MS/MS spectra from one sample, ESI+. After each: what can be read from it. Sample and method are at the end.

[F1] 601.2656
strong (>30%): 255.1131 [C15H15N2O2+] 301.1173 [C16H17N2O4+] 601.2672 [C33H37N4O7+ (precursor)]
medium (5-30%): 212.0942 [C13H12N2O+•] 224.1055 [C15H14NO+] 225.0994 [C11H15NO4+•] 227.1162 [C14H15N2O+] 256.1166 283.1090 [C19H13N3+•] 284.1260 285.1243 [C19H15N3+•] 299.1374 [C17H19N2O3+] 300.1462 [C17H20N2O3+•] 301.1534 [C17H21N2O3+] 302.1220 411.1559
weak (<5%): 197.0725 199.1260 213.1012 [C13H13N2O+] 226.1090 228.1210 239.1205 240.0911 240.1231 [C12H18NO4+] 241.1052 241.1293 [C10H17N4O3+] 257.1218 267.1129 270.0975 [C12H16NO6+] 281.1311 [C22H17+] 285.0644 286.1237 302.1570 313.1279 351.1335 [C20H19N2O4+] 393.1407
C33H37N4O7+; most likely C33H36N4O7 as [M+H]+. No structure assigned. Likely class: Tetrapyrroles and derivatives. tR 4.0 min.

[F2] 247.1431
strong (>30%): 188.0706 [C11H10NO2+ loss of C3H9N]
medium (5-30%): 81.0329 [C5H5O+] 118.0667 144.0815 146.0600 [C9H8NO+] 170.0625 171.0636 186.9707 187.1001 188.0358 189.0753 231.0662 247.1445 [C14H19N2O2+ (precursor)]
weak (<5%): 86.9742 107.0531 108.0787 119.0704 124.0842 138.0643 142.0630 144.9938 147.0580 148.0657 153.0556 159.9642 163.0272 165.0411 185.0136 186.0488 190.0759 204.0315 204.9627 205.1032 219.0519 225.0349 231.9346
The ion is C14H19N2O2+. tR 2.1 min.

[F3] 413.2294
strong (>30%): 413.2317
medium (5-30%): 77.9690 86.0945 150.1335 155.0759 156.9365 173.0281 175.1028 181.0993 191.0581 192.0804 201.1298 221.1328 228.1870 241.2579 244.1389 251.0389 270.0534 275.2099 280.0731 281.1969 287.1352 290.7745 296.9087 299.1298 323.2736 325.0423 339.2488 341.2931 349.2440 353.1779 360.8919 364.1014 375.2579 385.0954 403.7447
Unassigned. tR 6.1 min.

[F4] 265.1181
strong (>30%): 130.0497 [C5H8NO3+ from *C(CCC(N)=O)C(=O)O]
medium (5-30%): 84.0441 [C4H6NO+] 91.0523 101.0707 [C4H9N2O+] 129.0654 [C5H9N2O2+] 131.0544 136.0750 [C8H10NO+ from *NC(=O)Cc1ccccc1] 147.0771 247.1079 [C13H15N2O3+ loss of H2O] 248.0918 [C13H14NO4+ loss of NH3] 265.1184 [C13H17N2O4+ (precursor)]
weak (<5%): 137.0807 219.1129 [C12H15N2O2+ loss of CH2O2]
Neutral formula C13H16N2O4 ([M+H]+); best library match Phenylacetylglutamine, SMILES NC(=O)CCC(NC(=O)Cc1ccccc1)C(=O)O. Regioisomers cannot be ruled out by MS2. tR 2.5 min.

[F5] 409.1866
strong (>30%): 188.0705 [C11H10NO2+] 205.0972 [C11H13N2O2+]
medium (5-30%): 144.0811 [C10H10N+] 146.0597 [C9H8NO+] 159.0904 [C10H11N2+] 189.0744 206.0997
weak (<5%): 118.0641 [C8H8N+] 132.0801 147.0650
The ion is C22H25N4O4+. Likely class: Indoles and derivatives. tR 2.1 min.

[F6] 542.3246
strong (>30%): 104.1075 [C5H14NO+] 184.0726 507.5026 542.3261 [C28H49NO7P+ (precursor)]
medium (5-30%): 94.0725 124.9999 [C2H6O4P+] 126.0206 128.0688 189.1622 [C14H21+] 196.1087 [C7H19NO3P+] 208.0356 [C6H11NO5P+] 211.1315 [C12H19O3+] 213.0258 221.2278 239.1842 240.1767 251.1393 [C11H24O4P+] 287.2763 299.1324 300.1468 [C15H25O4P+•] 340.9195 341.0525 371.1766 408.0625 409.9690 424.0880 426.1103 432.9406 446.2118 471.2188 476.8210 481.3012 495.1605 505.0924 510.0291 526.6093
LPC 20:5, C28H48NO7P, [M+H]+; lysophosphatidylcholine by its class-specific fragments. tR 6.1 min.

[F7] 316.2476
strong (>30%): 85.0277 [C4H5O2+] 316.2485 [C17H34NO4+ (precursor)]
medium (5-30%): 257.1750 [C14H25O4+ loss of C3H9N]
weak (<5%): 86.0319 95.0837 144.1010 [C7H14NO2+] 155.1417 [C10H19O+] 258.1807
Fragments are those of a acylcarnitine. Mass fits CAR 10:0, C17H33NO4, as [M+H]+. The spectrum gives chain length, not branching or attachment site. tR 5.5 min.

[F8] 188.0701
strong (>30%): 146.0603 [C9H8NO+ loss of C2H2O] 188.0692 [C11H10NO2+ (precursor)]
medium (5-30%): 84.9601 118.0642 [C8H8N+ loss of C3H2O2] 144.0831 147.0628 159.9695
weak (<5%): 83.0208 85.0255 97.9721 104.0567 107.0848 116.9488 117.0618 119.0656 125.9872 127.0366 129.0517 133.0163 134.9595 137.0693 137.9610 142.1206 143.0703 144.0029 144.9937 146.9630 146.9807 148.9448 150.9536 161.0665 161.9794 170.0585 179.0245 179.9638 181.9498
The ion is C11H10NO2+. tR 0.7 min.

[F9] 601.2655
strong (>30%): 299.1386 [C17H19N2O3+]
medium (5-30%): 271.1427 [C16H19N2O2+] 285.1223 [C16H17N2O3+] 300.1424 303.1337 [C16H19N2O4+] 601.2686 [C33H37N4O7+ (precursor)]
weak (<5%): 211.1227 212.1308 225.1032 226.1098 240.1245 243.1114 [C14H15N2O2+] 255.1130 301.1442 304.1387
The ion is C33H37N4O7+. Likely class: Tetrapyrroles and derivatives. tR 5.9 min.

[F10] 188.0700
strong (>30%): 146.0598 [C9H8NO+ loss of C2H2O] 188.0699 [C11H10NO2+ (precursor)]
medium (5-30%): 84.9591 117.0547 118.0612 143.0725 [C10H9N+•] 144.0793
weak (<5%): 88.0282 98.9762 103.9400 105.0429 109.0741 116.0673 118.9688 125.9827 127.0364 128.0407 128.9617 137.0127 141.9589 142.0827 146.1351 146.9608 148.0577 150.0027 151.0227 151.9579 159.9674 163.9390 167.0014 170.0536 171.0639 173.1213 181.8913 183.0117 185.1257
The ion is C11H10NO2+. tR 1.2 min.

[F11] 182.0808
strong (>30%): 123.0439 [C7H7O2+ loss of C2H5NO] 136.0755 [C8H10NO+ loss of CH2O2] 165.0546 [C9H9O3+ loss of NH3] 182.0816 [C9H12NO3+ (precursor)]
medium (5-30%): 91.0536 [C7H7+ loss of C2H5NO3] 95.0486 [C6H7O+ loss of C3H5NO2] 119.0486 [C8H7O+ loss of CH5NO2] 124.0453 147.0438 [C9H7O2+ loss of H2O + NH3] 166.0571
weak (<5%): 120.0528 137.0786 141.9599 159.9689
C9H11NO3, seen as [M+H]+. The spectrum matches Tyrosine, NC(Cc1ccc(O)cc1)C(=O)O (MSI level 2). tR 0.6 min.

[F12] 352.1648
strong (>30%): 120.0799 [C8H10N+] 188.0710 [C11H10NO2+] 205.0974 [C11H13N2O2+] 352.1649 [C20H22N3O3+ (precursor)]
medium (5-30%): 121.0860 146.0584 206.0967
weak (<5%): 93.0755 103.0535 [C8H7+] 115.0699 130.0652 [C9H8N+] 147.0554 159.0915 [C10H11N2+] 170.0574 240.0228 244.1041 263.0571 311.1699
Level 3: C20H21N3O3 | [M+H]+ | H-phe-trp-oh or isomer | NC(Cc1ccccc1)C(=O)NC(Cc1c[nH]c2ccccc12)C(=O)O. Class: Organic acids and derivatives / Carboxylic acids and derivatives. tR 3.3 min.

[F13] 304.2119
strong (>30%): 85.0277 [C4H5O2+] 304.2109 [C15H30NO5+ (precursor)]
medium (5-30%): 81.0718 95.0118 [C5H3O2+] 97.0992 103.0379 [C4H7O3+] 104.0404 119.0853 [C9H11+] 125.0238 [C6H5O3+] 143.0921 144.1011 [C7H14NO2+] 145.0497 [C6H9O4+] 156.1021 [C8H14NO2+] 161.0972 178.0483 182.1048 186.0389 193.0154 193.0862 197.0153 205.1329 221.1484 223.0249 227.1290 228.1330 240.0768 243.0546 245.1388 [C12H21O5+ loss of C3H9N] 251.0659 254.9778 263.0820 270.0382 284.0522 285.0886 287.1107 294.9861
Lipid: CAR 8:0;O (C15H29NO5, [M+H]+). tR 3.3 min.

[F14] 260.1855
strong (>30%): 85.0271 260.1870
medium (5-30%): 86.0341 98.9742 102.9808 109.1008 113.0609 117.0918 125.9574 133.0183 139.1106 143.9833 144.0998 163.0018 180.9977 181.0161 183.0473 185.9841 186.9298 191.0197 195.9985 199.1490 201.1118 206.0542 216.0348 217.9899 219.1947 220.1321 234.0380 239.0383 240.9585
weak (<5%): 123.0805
Unknown. tR 3.1 min.

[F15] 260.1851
strong (>30%): 85.0276 [C4H5O2+] 260.1856 [C13H26NO4+ (precursor)]
medium (5-30%): 201.1116 [C10H17O4+ loss of C3H9N]
weak (<5%): 80.9476 84.0413 99.0801 [C6H11O+] 111.0450 144.0928 145.0304 146.0422 149.0184 150.0413 158.9705 167.0692 173.0131 177.0468 182.9977 184.9941 193.0012 199.1476 200.0538 201.0447 202.1143 211.0175 215.0014 223.0482 238.9727
The ion is C13H26NO4+. tR 3.1 min.

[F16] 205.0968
strong (>30%): 146.0594 [C9H8NO+ loss of C2H5NO] 188.0704 [C11H10NO2+ loss of NH3]
medium (5-30%): 118.0651 [C8H8N+ loss of C3H5NO2] 144.0797 [C10H10N+ loss of CH3NO2] 147.0633 159.0873 189.0739 205.0954 [C11H13N2O2+ (precursor)]
weak (<5%): 115.0555 132.0791 143.0712 144.0381 145.0839 170.0607
C11H12N2O2, seen as [M+H]+. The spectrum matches Tryptophan, NC(Cc1c[nH]c2ccccc12)C(=O)O (MSI level 2). The isomer O=C(O)CNCc1c[nH]c2ccccc12 fits about as well. Belongs to Indoles and derivatives. tR 1.7 min.

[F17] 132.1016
strong (>30%): 86.0960 [C5H12N+ loss of CH2O2] 132.1016 [C6H14NO2+ (precursor)]
weak (<5%): 87.0992 90.0550
C6H14NO2+; most likely C6H13NO2 as [M+H]+. No structure assigned. Likely class: Carboxylic acids and derivatives. tR 0.3 min.
Chance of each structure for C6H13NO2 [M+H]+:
2-(propylamino)propanoic acid, CCCNC(C)C(=O)O (10%)
Leucine, CC(C)CC(N)C(=O)O (9%)
something else (81%)

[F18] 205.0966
strong (>30%): 146.0592 [C9H8NO+ loss of C2H5NO] 188.0711
medium (5-30%): 84.9595 118.0644 [C8H8N+ loss of C3H5NO2] 132.0803 [C9H10N+ loss of C2H3NO2] 143.0705 144.0796 [C10H10N+ loss of CH3NO2] 159.0920 [C10H11N2+ loss of CH2O2] 189.0759 205.0959 [C11H13N2O2+ (precursor)]
weak (<5%): 85.0274 91.0538 [C7H7+] 115.0533 [C9H7+ loss of C2H6N2O2] 117.0674 119.0665 142.0600 145.0852 170.0609 194.9932 197.0355
[M+H]+, C11H12N2O2, NC(Cc1c[nH]c2ccccc12)C(=O)O, Tryptophan [level 2] The isomer O=C(O)CNCc1c[nH]c2ccccc12 fits about as well. Class: Organoheterocyclic compounds > Indoles and derivatives. tR 0.7 min.

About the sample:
Organism: Homo sapiens
MS platform: maXis 4G
Preparation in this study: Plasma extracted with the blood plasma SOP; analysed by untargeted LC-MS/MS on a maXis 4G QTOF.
Material: blood plasma
Clinical group: healthy
Study: Nobel twin study blood plasma
Keywords: blood, serum, twins, NAFLD, Cirrhosis
